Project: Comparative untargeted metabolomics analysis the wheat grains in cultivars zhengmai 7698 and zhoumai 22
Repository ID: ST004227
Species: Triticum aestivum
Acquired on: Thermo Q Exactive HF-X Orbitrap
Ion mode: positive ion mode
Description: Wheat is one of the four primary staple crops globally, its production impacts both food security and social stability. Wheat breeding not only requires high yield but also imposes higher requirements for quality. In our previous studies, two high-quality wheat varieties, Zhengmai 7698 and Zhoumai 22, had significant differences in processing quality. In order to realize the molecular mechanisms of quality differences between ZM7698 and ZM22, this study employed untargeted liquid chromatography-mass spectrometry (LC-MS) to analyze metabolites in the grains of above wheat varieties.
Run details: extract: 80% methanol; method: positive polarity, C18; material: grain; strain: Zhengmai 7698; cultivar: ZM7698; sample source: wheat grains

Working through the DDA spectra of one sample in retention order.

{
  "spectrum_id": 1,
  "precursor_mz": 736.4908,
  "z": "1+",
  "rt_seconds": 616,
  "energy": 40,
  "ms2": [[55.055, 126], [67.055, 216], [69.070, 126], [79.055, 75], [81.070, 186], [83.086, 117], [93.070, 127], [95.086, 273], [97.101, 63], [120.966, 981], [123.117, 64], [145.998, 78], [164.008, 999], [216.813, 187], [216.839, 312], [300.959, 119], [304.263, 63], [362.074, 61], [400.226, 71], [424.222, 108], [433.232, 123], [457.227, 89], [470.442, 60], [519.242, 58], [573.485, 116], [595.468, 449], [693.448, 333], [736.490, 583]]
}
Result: Ion C39H72NNaO8P+, likely [M+Na]+ of C39H72NO8P; structure open. Likely class: Glycerophospholipids. Confidence 0.93.
Annotated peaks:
  55.055 C4H7+
  67.055 C5H7+
  69.070 C5H9+
  79.055 C6H7+
  81.070 C6H9+
  83.086 C6H11+
  93.070 C7H9+
  95.086 C7H11+
  97.101 C7H13+
  123.117 C9H15+
  145.998 C2H6NNaO3P+
  164.008 C2H8NNaO4P+
  304.263 C18H35NNaO+
  424.222 C20H36NNaO5P+
  573.485 C35H66NaO4+
  693.448 C37H67NaO8P+
  736.490 precursor

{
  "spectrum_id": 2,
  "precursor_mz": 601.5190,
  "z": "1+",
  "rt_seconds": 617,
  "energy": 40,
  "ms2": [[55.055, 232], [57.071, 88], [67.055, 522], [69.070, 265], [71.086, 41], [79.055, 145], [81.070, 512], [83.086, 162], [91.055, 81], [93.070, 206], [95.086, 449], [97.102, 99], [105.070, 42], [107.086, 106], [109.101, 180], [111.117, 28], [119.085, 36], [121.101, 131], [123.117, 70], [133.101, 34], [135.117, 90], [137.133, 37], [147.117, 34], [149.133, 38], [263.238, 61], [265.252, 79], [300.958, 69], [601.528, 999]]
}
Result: Ion C39H69O4+, likely [M+H-H2O]+ of C39H70O5; structure open. Likely class: Glycerolipids. Confidence 0.91.
Annotated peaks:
  55.055 C4H7+
  57.071 C4H9+
  67.055 C5H7+
  69.070 C5H9+
  71.086 C5H11+
  79.055 C6H7+
  81.070 C6H9+
  83.086 C6H11+
  91.055 C7H7+
  93.070 C7H9+
  95.086 C7H11+
  97.102 C7H13+
  105.070 C8H9+
  107.086 C8H11+
  109.101 C8H13+
  111.117 C8H15+
  119.085 C9H11+
  121.101 C9H13+
  123.117 C9H15+
  133.101 C10H13+
  135.117 C10H15+
  137.133 C10H17+
  147.117 C11H15+
  149.133 C11H17+
  263.238 C18H31O+
  601.528 precursor

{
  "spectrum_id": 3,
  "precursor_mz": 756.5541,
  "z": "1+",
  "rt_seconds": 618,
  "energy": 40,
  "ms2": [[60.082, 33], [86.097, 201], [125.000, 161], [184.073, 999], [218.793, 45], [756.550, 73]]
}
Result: [M+H]+ of PC 34:3, C42H78NO8P (rule-based lipid annotation).
Annotated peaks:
  86.097 C5H12N+
  125.000 C2H6O4P+
  184.073 C5H15NO4P+
  756.550 precursor

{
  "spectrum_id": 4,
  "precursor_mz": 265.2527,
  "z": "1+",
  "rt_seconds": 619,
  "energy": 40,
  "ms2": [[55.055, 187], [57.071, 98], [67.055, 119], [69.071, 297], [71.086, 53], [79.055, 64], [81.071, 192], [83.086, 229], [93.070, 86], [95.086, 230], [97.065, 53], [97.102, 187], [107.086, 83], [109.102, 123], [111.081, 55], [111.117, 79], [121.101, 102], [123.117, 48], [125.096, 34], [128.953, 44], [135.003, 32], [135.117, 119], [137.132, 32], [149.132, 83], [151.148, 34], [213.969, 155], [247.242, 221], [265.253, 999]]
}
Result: The ion is C18H33O+. Likely class: Fatty Acyls. Confidence 1.00.
Annotated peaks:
  55.055 C4H7+
  57.071 C4H9+
  67.055 C5H7+
  69.071 C5H9+
  71.086 C5H11+
  79.055 C6H7+
  81.071 C6H9+
  83.086 C6H11+
  93.070 C7H9+
  95.086 C7H11+
  97.065 C6H9O+
  97.102 C7H13+
  107.086 C8H11+
  109.102 C8H13+
  111.081 C7H11O+
  111.117 C8H15+
  121.101 C9H13+
  123.117 C9H15+
  125.096 C8H13O+
  135.117 C10H15+
  137.132 C10H17+
  149.132 C11H17+
  151.148 C11H19+
  247.242 C18H31+
  265.253 precursor

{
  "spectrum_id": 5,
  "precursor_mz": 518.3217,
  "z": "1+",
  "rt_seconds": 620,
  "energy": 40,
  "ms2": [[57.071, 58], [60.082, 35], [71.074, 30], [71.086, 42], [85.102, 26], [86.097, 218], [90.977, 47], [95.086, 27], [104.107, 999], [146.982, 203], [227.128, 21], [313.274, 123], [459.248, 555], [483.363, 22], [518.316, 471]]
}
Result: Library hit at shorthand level: LPC 16:0 | C24H50NO7P | [M+Na]+.
Annotated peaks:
  57.071 C4H9+
  60.082 C3H10N+
  71.086 C5H11+
  85.102 C6H13+
  86.097 C5H12N+
  95.086 C7H11+
  104.107 C5H14NO+
  146.982 C2H5NaO4P+
  313.274 C19H37O3+
  459.248 C21H41NaO7P+

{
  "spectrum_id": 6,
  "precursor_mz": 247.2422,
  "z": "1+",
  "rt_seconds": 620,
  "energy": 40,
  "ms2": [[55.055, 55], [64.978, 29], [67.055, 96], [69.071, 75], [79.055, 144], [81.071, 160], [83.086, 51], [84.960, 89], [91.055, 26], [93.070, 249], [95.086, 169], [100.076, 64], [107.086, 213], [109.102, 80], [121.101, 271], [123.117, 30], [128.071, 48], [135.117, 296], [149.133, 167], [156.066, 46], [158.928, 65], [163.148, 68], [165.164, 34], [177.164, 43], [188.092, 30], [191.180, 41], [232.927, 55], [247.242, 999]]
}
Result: The ion is C18H31+. Confidence 1.00.
Annotated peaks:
  55.055 C4H7+
  67.055 C5H7+
  69.071 C5H9+
  79.055 C6H7+
  81.071 C6H9+
  83.086 C6H11+
  91.055 C7H7+
  93.070 C7H9+
  95.086 C7H11+
  107.086 C8H11+
  109.102 C8H13+
  121.101 C9H13+
  123.117 C9H15+
  135.117 C10H15+
  149.133 C11H17+
  163.148 C12H19+
  165.164 C12H21+
  177.164 C13H21+
  191.180 C14H23+
  247.242 precursor

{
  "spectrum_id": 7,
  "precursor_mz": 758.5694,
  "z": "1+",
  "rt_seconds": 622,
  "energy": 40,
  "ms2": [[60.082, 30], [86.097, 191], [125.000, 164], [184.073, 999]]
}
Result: Lipid: PC 34:2 (C42H80NO8P, [M+H]+). Sum composition; the individual chains are not resolved.
Annotated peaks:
  86.097 C5H12N+
  125.000 C2H6O4P+
  184.073 C5H15NO4P+

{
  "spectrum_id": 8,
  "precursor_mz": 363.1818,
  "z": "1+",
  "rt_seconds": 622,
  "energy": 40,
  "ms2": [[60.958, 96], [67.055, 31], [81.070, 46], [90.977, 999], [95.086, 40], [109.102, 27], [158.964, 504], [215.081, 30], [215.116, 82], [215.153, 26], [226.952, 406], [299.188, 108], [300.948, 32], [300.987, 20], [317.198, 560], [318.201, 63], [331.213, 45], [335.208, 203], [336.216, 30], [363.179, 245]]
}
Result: No confident match or formula.

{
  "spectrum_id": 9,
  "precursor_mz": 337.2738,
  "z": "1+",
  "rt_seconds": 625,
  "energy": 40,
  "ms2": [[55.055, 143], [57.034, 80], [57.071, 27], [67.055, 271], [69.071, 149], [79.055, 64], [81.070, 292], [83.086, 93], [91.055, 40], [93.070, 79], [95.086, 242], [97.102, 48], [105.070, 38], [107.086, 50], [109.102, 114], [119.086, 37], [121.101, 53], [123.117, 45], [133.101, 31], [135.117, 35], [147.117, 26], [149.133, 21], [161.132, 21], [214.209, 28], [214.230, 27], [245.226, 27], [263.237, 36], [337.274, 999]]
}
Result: The ion is C21H37O3+. Confidence 1.00.
Annotated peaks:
  55.055 C4H7+
  57.034 C3H5O+
  57.071 C4H9+
  67.055 C5H7+
  69.071 C5H9+
  79.055 C6H7+
  81.070 C6H9+
  83.086 C6H11+
  91.055 C7H7+
  93.070 C7H9+
  95.086 C7H11+
  97.102 C7H13+
  105.070 C8H9+
  107.086 C8H11+
  109.102 C8H13+
  119.086 C9H11+
  121.101 C9H13+
  123.117 C9H15+
  133.101 C10H13+
  135.117 C10H15+
  147.117 C11H15+
  149.133 C11H17+
  161.132 C12H17+
  245.226 C18H29+
  263.237 C18H31O+
  337.274 precursor

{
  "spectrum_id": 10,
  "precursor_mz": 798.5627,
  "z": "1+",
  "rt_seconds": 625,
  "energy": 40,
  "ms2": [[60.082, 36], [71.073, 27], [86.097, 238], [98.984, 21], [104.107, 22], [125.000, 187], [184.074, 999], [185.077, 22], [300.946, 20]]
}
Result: [M+H]+ of PC 36:4;O, C44H80NO9P. Confidence 0.96.
Annotated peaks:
  86.097 C5H12N+
  125.000 C2H6O4P+
  184.074 C5H15NO4P+

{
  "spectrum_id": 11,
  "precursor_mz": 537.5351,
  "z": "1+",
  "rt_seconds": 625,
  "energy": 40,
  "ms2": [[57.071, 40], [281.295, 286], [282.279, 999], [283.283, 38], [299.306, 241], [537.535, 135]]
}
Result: Ion C34H69N2O2+, likely [M+H]+ of C34H68N2O2; structure open. Likely class: Fatty Acyls. Confidence 0.98.
Chance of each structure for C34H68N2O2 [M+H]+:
  N-[2-(hexadecanoylamino)ethyl]hexadecanamide, CCCCCCCCCCCCCCCC(=O)NCCNC(=O)CCCCCCCCCCCCCCC: 0.61
  2-hexyl-N-[2-(2-hexyldecanoylamino)ethyl]decanamide, CCCCCCCCC(CCCCCC)C(=O)NCCNC(=O)C(CCCCCC)CCCCCCCC: 0.04
  none of these: 0.35
Annotated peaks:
  57.071 C4H9+
  281.295 C18H37N2+
  282.279 C18H36NO+
  299.306 C18H39N2O+
  537.535 precursor

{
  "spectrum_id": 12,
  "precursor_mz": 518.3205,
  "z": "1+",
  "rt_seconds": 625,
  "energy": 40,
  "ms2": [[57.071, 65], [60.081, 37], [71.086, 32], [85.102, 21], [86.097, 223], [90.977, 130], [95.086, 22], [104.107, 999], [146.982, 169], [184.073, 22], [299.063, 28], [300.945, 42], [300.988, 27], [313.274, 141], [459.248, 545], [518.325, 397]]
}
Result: [M+Na]+ of LPC 16:0, C24H50NO7P; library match, given at the level the spectrum supports. The spectrum gives chain length, not branching or attachment site.
Annotated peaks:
  85.102 C6H13+
  86.097 C5H12N+
  95.086 C7H11+
  104.107 C5H14NO+
  146.982 C2H5NaO4P+
  313.274 C19H37O3+
  459.248 C21H41NaO7P+
  518.325 precursor
